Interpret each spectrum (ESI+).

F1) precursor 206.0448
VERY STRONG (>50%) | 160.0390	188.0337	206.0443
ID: Ion C10H8NO4+, likely [M+H]+ of C10H7NO4; structure open.
Fragment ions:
- m/z 160.0390 C9H6NO2+ (CH2O2 lost)
- m/z 188.0337 C10H6NO3+ (H2O lost)
- m/z 206.0443 C10H8NO4+ (precursor)
Candidates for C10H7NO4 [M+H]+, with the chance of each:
- xanthurenic acid, O=C(O)c1cc(O)c2cccc(O)c2n1: 0.23
- something else: 0.77

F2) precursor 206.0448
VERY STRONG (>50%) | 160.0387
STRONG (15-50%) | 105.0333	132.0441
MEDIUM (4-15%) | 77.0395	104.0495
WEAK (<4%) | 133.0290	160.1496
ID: Level 2: xanthurenic acid | C10H7NO4 | [M+H]+ | c1c(C(=O)O)[nH]c2c(O)cccc2c1=O Ambiguous: 6-hydroxykynurenic acid (O=C(O)c1cc(=O)c2cc(O)ccc2[nH]1) fits too. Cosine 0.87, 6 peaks.
Fragment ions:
- m/z 77.0395 C6H5+
- m/z 104.0495 C7H6N+
- m/z 132.0441 C8H6NO+ (C2H2O3 lost)
- m/z 160.0387 C9H6NO2+ (CH2O2 lost)

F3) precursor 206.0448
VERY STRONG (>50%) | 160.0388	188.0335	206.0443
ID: Ion C10H8NO4+, likely [M+H]+ of C10H7NO4; structure open.
Fragment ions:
- m/z 160.0388 C9H6NO2+ (CH2O2 lost)
- m/z 188.0335 C10H6NO3+ (H2O lost)
- m/z 206.0443 C10H8NO4+ (precursor)
Candidates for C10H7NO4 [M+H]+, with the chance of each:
- xanthurenic acid, O=C(O)c1cc(O)c2cccc(O)c2n1: 0.23
- something else: 0.77

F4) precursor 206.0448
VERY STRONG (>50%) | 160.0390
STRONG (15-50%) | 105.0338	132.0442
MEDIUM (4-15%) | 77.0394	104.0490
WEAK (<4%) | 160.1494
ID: [M+H]+, C10H7NO4, O=C(O)c1cc(=O)c2cccc(O)c2[nH]1, xanthurenic acid [level 2] Ambiguous: 6-hydroxykynurenic acid (O=C(O)c1cc(=O)c2cc(O)ccc2[nH]1) fits too. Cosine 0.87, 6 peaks.
Fragment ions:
- m/z 77.0394 C6H5+
- m/z 104.0490 C7H6N+
- m/z 132.0442 C8H6NO+ (C2H2O3 lost)
- m/z 160.0390 C9H6NO2+ (CH2O2 lost)

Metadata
Organism or sample type: Ginkgo biloba
MS platform: 6520B Q-TOF LC/MS
Study design: A spectral library of purified compounds isolated from Ginkgo biloba leaf, each run being one pure compound measured by MS/MS. There is no experimental comparison between conditions.
Sample metadata: material: 6-hydroxykynurenic acid; run type: standard
Project: MS/MS spectra of 48 purified compounds from Ginkgo Biloba
